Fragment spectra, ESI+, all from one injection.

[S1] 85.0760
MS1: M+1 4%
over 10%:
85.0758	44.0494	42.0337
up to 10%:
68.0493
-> Ion formula C4H9N2+; adduct and structure open. Eluted at 15.0 min. CE 35.
Peak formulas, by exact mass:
m/z 42.0337 C2H4N+
m/z 44.0494 C2H6N+
m/z 85.0758 precursor

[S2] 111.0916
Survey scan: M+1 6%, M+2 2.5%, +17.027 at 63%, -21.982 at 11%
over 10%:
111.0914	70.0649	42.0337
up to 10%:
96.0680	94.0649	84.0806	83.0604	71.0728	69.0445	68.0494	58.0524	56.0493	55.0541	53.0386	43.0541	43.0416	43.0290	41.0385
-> Ion formula C6H11N2+; adduct and structure open. Eluted at 15.0 min. CE 35.
Peak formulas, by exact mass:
m/z 41.0385 C3H5+
m/z 42.0337 C2H4N+
m/z 43.0541 C3H7+
m/z 53.0386 C4H5+
m/z 55.0541 C4H7+
m/z 56.0493 C3H6N+
m/z 68.0494 C4H6N+
m/z 69.0445 C3H5N2+
m/z 70.0649 C4H8N+
m/z 83.0604 C4H7N2+
m/z 84.0806 C5H10N+
m/z 94.0649 C6H8N+
m/z 111.0914 precursor

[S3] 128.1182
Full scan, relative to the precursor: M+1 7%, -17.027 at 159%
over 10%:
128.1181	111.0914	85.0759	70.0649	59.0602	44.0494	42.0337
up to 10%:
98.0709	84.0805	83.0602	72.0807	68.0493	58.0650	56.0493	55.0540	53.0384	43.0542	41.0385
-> Ion C6H14N3+, likely [M+H]+ of C6H13N3; structure open. Eluted at 15.0 min. CE 35.
Peak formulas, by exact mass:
m/z 41.0385 C3H5+
m/z 42.0337 C2H4N+
m/z 43.0542 C3H7+
m/z 44.0494 C2H6N+
m/z 53.0384 C4H5+
m/z 55.0540 C4H7+
m/z 56.0493 C3H6N+
m/z 58.0650 C3H8N+
m/z 59.0602 C2H7N2+
m/z 68.0493 C4H6N+
m/z 70.0649 C4H8N+
m/z 72.0807 C4H10N+
m/z 83.0602 C4H7N2+
m/z 84.0805 C5H10N+
m/z 85.0759 C4H9N2+
m/z 98.0709 C4H8N3+
m/z 111.0914 C6H11N2+
m/z 128.1181 precursor

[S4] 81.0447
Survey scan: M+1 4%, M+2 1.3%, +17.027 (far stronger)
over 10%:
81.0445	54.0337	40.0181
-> Ion formula C4H5N2+; adduct and structure open. Eluted at 15.0 min. CE 35.
Peak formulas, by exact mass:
m/z 40.0181 C2H2N+
m/z 54.0337 C3H4N+
m/z 81.0445 precursor

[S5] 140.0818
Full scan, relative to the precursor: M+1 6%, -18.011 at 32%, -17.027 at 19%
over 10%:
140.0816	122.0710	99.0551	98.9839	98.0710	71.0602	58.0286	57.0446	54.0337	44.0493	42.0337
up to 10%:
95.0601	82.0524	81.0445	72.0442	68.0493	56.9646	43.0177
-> Ion C6H10N3O+, likely [M+H]+ of C6H9N3O; structure open. Likely class: Organonitrogen compounds. Eluted at 15.0 min. CE 35.
Peak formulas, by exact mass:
m/z 42.0337 C2H4N+
m/z 43.0177 C2H3O+
m/z 44.0493 C2H6N+
m/z 54.0337 C3H4N+
m/z 57.0446 C2H5N2+
m/z 58.0286 C2H4NO+
m/z 68.0493 C4H6N+
m/z 71.0602 C3H7N2+
m/z 72.0442 C3H6NO+
m/z 81.0445 C4H5N2+
m/z 95.0601 C5H7N2+
m/z 98.0710 C4H8N3+
m/z 99.0551 C4H7N2O+
m/z 122.0710 C6H8N3+
m/z 140.0816 precursor
Ranked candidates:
N-(3-methyl-1H-imidazol-3-ium-5-yl)acetamide, CC(=O)Nc1c[n+](C)c[nH]1 as [M+H]+, p=9%
N-(1-methylpyrazol-4-yl)acetamide, CC(=O)Nc1cnn(C)c1 as [M+H]+, p=7%
not listed, p=84%

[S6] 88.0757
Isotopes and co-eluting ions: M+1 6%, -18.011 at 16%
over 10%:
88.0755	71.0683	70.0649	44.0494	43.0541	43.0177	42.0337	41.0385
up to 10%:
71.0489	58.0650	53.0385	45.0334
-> Ion formula C4H10NO+; adduct and structure open. Eluted at 15.0 min. CE 35.
Peak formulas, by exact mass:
m/z 41.0385 C3H5+
m/z 42.0337 C2H4N+
m/z 43.0177 C2H3O+
m/z 43.0541 C3H7+
m/z 44.0494 C2H6N+
m/z 53.0385 C4H5+
m/z 58.0650 C3H8N+
m/z 70.0649 C4H8N+
m/z 71.0489 C4H7O+
m/z 88.0755 precursor

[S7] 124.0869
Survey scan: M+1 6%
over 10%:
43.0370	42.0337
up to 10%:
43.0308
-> Ion formula C6H10N3+; adduct and structure open. Eluted at 15.0 min. CE 35.
Peak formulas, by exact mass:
m/z 42.0337 C2H4N+
Ranked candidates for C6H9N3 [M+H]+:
2,4,6-trimethyl-1,3,5-triazine, Cc1nc(C)nc(C)n1, p=11%
2-amino-4,6-dimethylpyrimidine, Cc1cc(C)nc(N)n1, p=3%
not listed, p=86%

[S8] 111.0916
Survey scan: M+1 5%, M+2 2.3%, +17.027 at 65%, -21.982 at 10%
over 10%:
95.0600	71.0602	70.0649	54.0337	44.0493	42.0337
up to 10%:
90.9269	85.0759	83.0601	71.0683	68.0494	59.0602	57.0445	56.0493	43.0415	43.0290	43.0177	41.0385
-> Ion formula C6H11N2+; adduct and structure open. Eluted at 15.0 min. CE 35.
Peak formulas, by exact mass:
m/z 41.0385 C3H5+
m/z 42.0337 C2H4N+
m/z 44.0493 C2H6N+
m/z 54.0337 C3H4N+
m/z 56.0493 C3H6N+
m/z 57.0445 C2H5N2+
m/z 59.0602 C2H7N2+
m/z 68.0494 C4H6N+
m/z 70.0649 C4H8N+
m/z 71.0602 C3H7N2+
m/z 83.0601 C4H7N2+
m/z 85.0759 C4H9N2+
m/z 95.0600 C5H7N2+

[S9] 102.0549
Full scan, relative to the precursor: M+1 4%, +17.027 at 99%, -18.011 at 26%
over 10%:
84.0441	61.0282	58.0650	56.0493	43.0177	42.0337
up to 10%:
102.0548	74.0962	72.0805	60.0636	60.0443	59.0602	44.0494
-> Ion formula C4H8NO2+; adduct and structure open. Eluted at 15.0 min. CE 35.
Peak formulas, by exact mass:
m/z 42.0337 C2H4N+
m/z 43.0177 C2H3O+
m/z 44.0494 C2H6N+
m/z 56.0493 C3H6N+
m/z 58.0650 C3H8N+
m/z 61.0282 C2H5O2+
m/z 84.0441 C4H6NO+
m/z 102.0548 precursor

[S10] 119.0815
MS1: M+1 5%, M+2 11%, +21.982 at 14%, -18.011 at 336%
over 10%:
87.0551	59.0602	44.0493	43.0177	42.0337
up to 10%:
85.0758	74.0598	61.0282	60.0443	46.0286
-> Ion formula C4H11N2O2+; adduct and structure open. Eluted at 15.0 min. CE 35.
Peak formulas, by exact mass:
m/z 42.0337 C2H4N+
m/z 43.0177 C2H3O+
m/z 44.0493 C2H6N+
m/z 46.0286 CH4NO+
m/z 59.0602 C2H7N2+
m/z 60.0443 C2H6NO+
m/z 61.0282 C2H5O2+
m/z 87.0551 C3H7N2O+

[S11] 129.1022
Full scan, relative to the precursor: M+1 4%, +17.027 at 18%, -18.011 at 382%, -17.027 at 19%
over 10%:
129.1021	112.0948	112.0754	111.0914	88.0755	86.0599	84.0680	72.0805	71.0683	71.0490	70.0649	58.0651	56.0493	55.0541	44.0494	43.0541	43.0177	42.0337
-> Ion formula C6H13N2O+; adduct and structure open. Eluted at 15.1 min. CE 35.
Peak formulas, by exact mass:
m/z 42.0337 C2H4N+
m/z 43.0177 C2H3O+
m/z 43.0541 C3H7+
m/z 44.0494 C2H6N+
m/z 55.0541 C4H7+
m/z 56.0493 C3H6N+
m/z 58.0651 C3H8N+
m/z 70.0649 C4H8N+
m/z 71.0490 C4H7O+
m/z 72.0805 C4H10N+
m/z 86.0599 C4H8NO+
m/z 88.0755 C4H10NO+
m/z 111.0914 C6H11N2+
m/z 112.0754 C6H10NO+
m/z 129.1021 precursor

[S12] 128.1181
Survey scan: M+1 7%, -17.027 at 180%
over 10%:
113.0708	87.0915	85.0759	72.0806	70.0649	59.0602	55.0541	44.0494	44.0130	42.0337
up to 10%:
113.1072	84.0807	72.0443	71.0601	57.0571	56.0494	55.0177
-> Ion formula C6H14N3+; adduct and structure open. Eluted at 15.1 min. CE 35.
Peak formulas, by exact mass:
m/z 42.0337 C2H4N+
m/z 44.0494 C2H6N+
m/z 55.0541 C4H7+
m/z 56.0494 C3H6N+
m/z 59.0602 C2H7N2+
m/z 70.0649 C4H8N+
m/z 71.0601 C3H7N2+
m/z 72.0806 C4H10N+
m/z 85.0759 C4H9N2+
m/z 87.0915 C4H11N2+
Ranked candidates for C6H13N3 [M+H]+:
5-methyl-3-propan-2-yl-2,3-dihydro-1H-1,2,4-triazole, CC1=NC(C(C)C)NN1, p=16%
CC1=NC(C)C(C)NN1 (in silico), p=9%
not listed, p=75%

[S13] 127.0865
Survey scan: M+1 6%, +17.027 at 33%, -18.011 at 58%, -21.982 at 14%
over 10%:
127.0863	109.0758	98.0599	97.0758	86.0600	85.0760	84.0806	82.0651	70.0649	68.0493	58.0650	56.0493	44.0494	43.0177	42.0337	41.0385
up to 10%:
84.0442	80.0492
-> Ion C6H11N2O+, likely [M+H]+ of C6H10N2O; structure open. Eluted at 15.1 min. CE 35.
Peak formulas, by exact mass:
m/z 41.0385 C3H5+
m/z 42.0337 C2H4N+
m/z 43.0177 C2H3O+
m/z 44.0494 C2H6N+
m/z 56.0493 C3H6N+
m/z 58.0650 C3H8N+
m/z 68.0493 C4H6N+
m/z 70.0649 C4H8N+
m/z 80.0492 C5H6N+
m/z 82.0651 C5H8N+
m/z 84.0442 C4H6NO+
m/z 84.0806 C5H10N+
m/z 85.0760 C4H9N2+
m/z 86.0600 C4H8NO+
m/z 97.0758 C5H9N2+
m/z 98.0599 C5H8NO+
m/z 109.0758 C6H9N2+
m/z 127.0863 precursor

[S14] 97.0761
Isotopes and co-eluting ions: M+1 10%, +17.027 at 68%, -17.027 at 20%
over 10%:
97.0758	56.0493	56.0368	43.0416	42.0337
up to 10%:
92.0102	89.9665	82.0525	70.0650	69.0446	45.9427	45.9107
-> Ion formula C5H9N2+; adduct and structure open. Eluted at 15.1 min. CE 35.
Peak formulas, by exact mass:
m/z 42.0337 C2H4N+
m/z 56.0493 C3H6N+
m/z 69.0446 C3H5N2+
m/z 70.0650 C4H8N+
m/z 97.0758 precursor
Ranked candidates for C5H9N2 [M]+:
1-propyl-1,3-diazet-1-ium, CCC[N+]1=CN=C1, p=14%
not listed, p=86%

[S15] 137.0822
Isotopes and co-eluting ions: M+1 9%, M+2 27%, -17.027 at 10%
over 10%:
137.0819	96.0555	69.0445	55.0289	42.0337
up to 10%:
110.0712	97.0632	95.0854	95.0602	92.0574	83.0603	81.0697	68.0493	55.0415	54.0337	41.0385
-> Ion C6H9N4+, likely [M+H]+ of C6H8N4; structure open. Eluted at 15.1 min. CE 35.
Peak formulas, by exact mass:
m/z 42.0337 C2H4N+
m/z 54.0337 C3H4N+
m/z 55.0289 C2H3N2+
m/z 68.0493 C4H6N+
m/z 69.0445 C3H5N2+
m/z 83.0603 C4H7N2+
m/z 95.0602 C5H7N2+
m/z 96.0555 C4H6N3+
m/z 110.0712 C5H8N3+
m/z 137.0819 precursor

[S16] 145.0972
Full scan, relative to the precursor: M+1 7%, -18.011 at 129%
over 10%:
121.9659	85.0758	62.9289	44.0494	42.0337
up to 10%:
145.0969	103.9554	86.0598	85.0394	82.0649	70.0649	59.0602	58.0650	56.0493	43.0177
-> Ion C6H13N2O2+, likely [M+H]+ of C6H12N2O2; structure open. Eluted at 15.1 min. CE 35.
Peak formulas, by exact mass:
m/z 42.0337 C2H4N+
m/z 43.0177 C2H3O+
m/z 44.0494 C2H6N+
m/z 56.0493 C3H6N+
m/z 58.0650 C3H8N+
m/z 59.0602 C2H7N2+
m/z 70.0649 C4H8N+
m/z 85.0394 C3H5N2O+
m/z 85.0758 C4H9N2+
m/z 145.0969 precursor

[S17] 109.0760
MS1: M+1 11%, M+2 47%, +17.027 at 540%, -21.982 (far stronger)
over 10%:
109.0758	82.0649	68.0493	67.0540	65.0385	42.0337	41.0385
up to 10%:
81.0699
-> Ion formula C6H9N2+; adduct and structure open. Eluted at 15.1 min. CE 35.
Peak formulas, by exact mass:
m/z 41.0385 C3H5+
m/z 42.0337 C2H4N+
m/z 65.0385 C5H5+
m/z 67.0540 C5H7+
m/z 68.0493 C4H6N+
m/z 82.0649 C5H8N+
m/z 109.0758 precursor

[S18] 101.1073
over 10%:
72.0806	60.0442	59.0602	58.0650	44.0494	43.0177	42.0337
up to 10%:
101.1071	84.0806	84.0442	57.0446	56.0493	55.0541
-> Ion C5H13N2+, likely [M+H]+ of C5H12N2; structure open. Eluted at 15.1 min. CE 35.
Peak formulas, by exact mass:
m/z 42.0337 C2H4N+
m/z 44.0494 C2H6N+
m/z 55.0541 C4H7+
m/z 56.0493 C3H6N+
m/z 57.0446 C2H5N2+
m/z 58.0650 C3H8N+
m/z 59.0602 C2H7N2+
m/z 72.0806 C4H10N+
m/z 101.1071 precursor

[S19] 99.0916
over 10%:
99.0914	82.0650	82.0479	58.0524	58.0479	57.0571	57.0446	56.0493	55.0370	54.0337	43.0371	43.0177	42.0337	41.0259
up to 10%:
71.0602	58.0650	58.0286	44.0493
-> Ion formula C5H11N2+; adduct and structure open. Eluted at 15.1 min. CE 35.
Peak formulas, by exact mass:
m/z 42.0337 C2H4N+
m/z 44.0493 C2H6N+
m/z 54.0337 C3H4N+
m/z 56.0493 C3H6N+
m/z 57.0446 C2H5N2+
m/z 58.0650 C3H8N+
m/z 71.0602 C3H7N2+
m/z 82.0650 C5H8N+
m/z 99.0914 precursor

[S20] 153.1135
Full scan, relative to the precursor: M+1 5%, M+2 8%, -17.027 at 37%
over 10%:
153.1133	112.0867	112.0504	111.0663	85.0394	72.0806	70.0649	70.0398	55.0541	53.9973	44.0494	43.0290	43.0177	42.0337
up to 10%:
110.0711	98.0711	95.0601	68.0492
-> Ion C7H13N4+, likely [M+H]+ of C7H12N4; structure open. Eluted at 15.1 min. CE 35.
Peak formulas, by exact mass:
m/z 42.0337 C2H4N+
m/z 44.0494 C2H6N+
m/z 55.0541 C4H7+
m/z 68.0492 C4H6N+
m/z 70.0649 C4H8N+
m/z 72.0806 C4H10N+
m/z 95.0601 C5H7N2+
m/z 98.0711 C4H8N3+
m/z 110.0711 C5H8N3+
m/z 111.0663 C4H7N4+
m/z 112.0867 C5H10N3+
m/z 153.1133 precursor

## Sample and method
Species: Homo sapiens
Acquired on: Thermo Orbitrap Fusion Lumos Tribrid
Study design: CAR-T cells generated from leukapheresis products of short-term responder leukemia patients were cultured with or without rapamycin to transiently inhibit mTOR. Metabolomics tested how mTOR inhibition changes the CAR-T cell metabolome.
Method: HILIC positive mode
Material: CAR-T cells
Health: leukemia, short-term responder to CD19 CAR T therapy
Treatment: untreated control
Run details: outcome: Short term responders
Study: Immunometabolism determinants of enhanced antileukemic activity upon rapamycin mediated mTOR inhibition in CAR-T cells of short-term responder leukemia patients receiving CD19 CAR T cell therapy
